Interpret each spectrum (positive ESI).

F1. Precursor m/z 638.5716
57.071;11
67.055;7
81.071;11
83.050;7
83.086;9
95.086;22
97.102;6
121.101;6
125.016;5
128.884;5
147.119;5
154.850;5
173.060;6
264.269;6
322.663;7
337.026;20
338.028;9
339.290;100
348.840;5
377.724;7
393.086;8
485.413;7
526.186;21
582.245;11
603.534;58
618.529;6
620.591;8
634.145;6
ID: Level 3: DG 18:1_18:1 | C39H72O5 | [M+NH4]+. Double-bond positions are not determined. Observed at 23.0 min.
Assigned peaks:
  57.071: C4H9+
  67.055: C5H7+
  81.071: C6H9+
  83.050: C5H7O+
  83.086: C6H11+
  95.086: C7H11+
  97.102: C7H13+
  121.101: C9H13+
  173.060: C11H9O2+
  264.269: C18H34N+
  339.290: C21H39O3+

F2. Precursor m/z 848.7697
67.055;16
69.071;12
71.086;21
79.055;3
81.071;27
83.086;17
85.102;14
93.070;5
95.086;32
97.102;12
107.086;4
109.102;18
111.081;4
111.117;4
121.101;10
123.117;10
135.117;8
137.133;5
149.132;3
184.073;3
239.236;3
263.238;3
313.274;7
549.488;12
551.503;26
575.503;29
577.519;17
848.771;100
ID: Level 3: TG 50:2 | C53H98O6 | [M+NH4]+. Observed at 23.0 min.
Assigned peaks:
  67.055: C5H7+
  69.071: C5H9+
  71.086: C5H11+
  79.055: C6H7+
  81.071: C6H9+
  83.086: C6H11+
  85.102: C6H13+
  93.070: C7H9+
  95.086: C7H11+
  97.102: C7H13+
  107.086: C8H11+
  109.102: C8H13+
  111.081: C7H11O+
  111.117: C8H15+
  121.101: C9H13+
  123.117: C9H15+
  135.117: C10H15+
  137.133: C10H17+
  149.132: C11H17+
  263.238: C18H31O+
  313.274: C19H37O3+
  549.488: C35H65O4+
  848.771: C53H102NO6+ (precursor)

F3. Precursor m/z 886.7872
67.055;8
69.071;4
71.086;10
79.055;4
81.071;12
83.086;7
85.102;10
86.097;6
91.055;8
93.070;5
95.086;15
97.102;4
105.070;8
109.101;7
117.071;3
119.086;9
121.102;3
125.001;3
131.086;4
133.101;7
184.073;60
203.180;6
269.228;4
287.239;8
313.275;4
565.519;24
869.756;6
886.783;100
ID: [M+NH4]+ of TG 53:4, C56H100O6 (rule-based lipid annotation). Only the total of carbons and double bonds is known. Observed at 23.0 min.
Assigned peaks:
  67.055: C5H7+
  69.071: C5H9+
  71.086: C5H11+
  79.055: C6H7+
  81.071: C6H9+
  83.086: C6H11+
  85.102: C6H13+
  91.055: C7H7+
  93.070: C7H9+
  95.086: C7H11+
  97.102: C7H13+
  105.070: C8H9+
  109.101: C8H13+
  117.071: C9H9+
  119.086: C9H11+
  121.102: C9H13+
  131.086: C10H11+
  133.101: C10H13+
  203.180: C15H23+
  269.228: C20H29+
  287.239: C20H31O+
  313.275: C19H37O3+
  565.519: C36H69O4+
  886.783: C56H104NO6+ (precursor)

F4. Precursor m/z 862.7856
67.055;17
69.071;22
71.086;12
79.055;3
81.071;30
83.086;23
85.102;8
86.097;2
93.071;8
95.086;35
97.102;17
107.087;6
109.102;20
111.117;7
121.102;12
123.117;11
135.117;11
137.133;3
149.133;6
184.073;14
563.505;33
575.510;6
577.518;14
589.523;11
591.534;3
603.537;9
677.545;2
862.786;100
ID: triacylglycerol; TG 51:2; C54H100O6; [M+NH4]+. Sum composition; the individual chains are not resolved. Observed at 23.1 min.
Assigned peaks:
  67.055: C5H7+
  69.071: C5H9+
  71.086: C5H11+
  79.055: C6H7+
  81.071: C6H9+
  83.086: C6H11+
  85.102: C6H13+
  93.071: C7H9+
  95.086: C7H11+
  97.102: C7H13+
  107.087: C8H11+
  109.102: C8H13+
  111.117: C8H15+
  121.102: C9H13+
  123.117: C9H15+
  135.117: C10H15+
  137.133: C10H17+
  149.133: C11H17+
  563.505: C36H67O4+
  589.523: C38H69O4+
  603.537: C39H71O4+
  862.786: C54H104NO6+ (precursor)

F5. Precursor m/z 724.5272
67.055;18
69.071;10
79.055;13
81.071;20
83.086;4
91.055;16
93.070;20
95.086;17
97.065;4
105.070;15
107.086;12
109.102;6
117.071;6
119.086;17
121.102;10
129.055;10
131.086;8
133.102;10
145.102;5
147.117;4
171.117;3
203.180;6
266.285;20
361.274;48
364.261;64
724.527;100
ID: The ion is C41H75NO7P+. Class: Glycerophospholipids. Observed at 23.1 min.
Assigned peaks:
  67.055: C5H7+
  69.071: C5H9+
  79.055: C6H7+
  81.071: C6H9+
  83.086: C6H11+
  91.055: C7H7+
  93.070: C7H9+
  95.086: C7H11+
  97.065: C6H9O+
  105.070: C8H9+
  107.086: C8H11+
  109.102: C8H13+
  117.071: C9H9+
  119.086: C9H11+
  121.102: C9H13+
  129.055: C6H9O3+
  131.086: C10H11+
  133.102: C10H13+
  145.102: C11H13+
  147.117: C11H15+
  171.117: C13H15+
  203.180: C15H23+
  266.285: C18H36N+
  361.274: C23H37O3+
  364.261: C18H39NO4P+
  724.527: C41H75NO7P+ (precursor)

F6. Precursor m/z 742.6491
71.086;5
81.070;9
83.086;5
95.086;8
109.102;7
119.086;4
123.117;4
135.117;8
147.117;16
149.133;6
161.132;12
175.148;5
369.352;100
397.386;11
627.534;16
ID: Level 3: CE 24:6 | C51H80O2 | [M+NH4]+. Double-bond position and branching are not determined. Observed at 23.1 min.
Assigned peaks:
  71.086: C5H11+
  81.070: C6H9+
  83.086: C6H11+
  95.086: C7H11+
  109.102: C8H13+
  119.086: C9H11+
  123.117: C9H15+
  135.117: C10H15+
  147.117: C11H15+
  149.133: C11H17+
  175.148: C13H19+
  369.352: C27H45+
  397.386: C29H49+

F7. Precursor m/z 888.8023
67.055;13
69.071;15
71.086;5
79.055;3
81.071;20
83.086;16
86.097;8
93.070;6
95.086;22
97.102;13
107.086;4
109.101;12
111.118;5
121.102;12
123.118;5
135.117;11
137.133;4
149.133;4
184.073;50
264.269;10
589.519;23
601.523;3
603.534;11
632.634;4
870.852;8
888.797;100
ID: Not annotated. Observed at 23.1 min.

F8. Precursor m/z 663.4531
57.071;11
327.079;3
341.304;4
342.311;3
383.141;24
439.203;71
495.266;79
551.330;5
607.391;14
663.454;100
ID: No confident match or formula. Observed at 23.1 min.

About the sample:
Species: Mus musculus
Mass spectrometer: Q Exactive
Study design: LC-MS/MS data from mouse whole brain lipid extracts and lipid standard mixes were acquired to support FDR-controlled metabolite annotation for imaging mass spectrometry. The runs differ mainly in collision energy and sample type (brain extract vs standard mix).
Sample metadata: method: reverse phase LC, Q Exactive, positive mode; material: whole brain; genotype: wild type; extract: chloroform lipid extract, 3x diluted
Study: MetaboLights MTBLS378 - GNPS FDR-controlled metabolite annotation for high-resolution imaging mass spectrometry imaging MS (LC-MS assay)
Keywords: GNPS Metabolomics MetaboLights
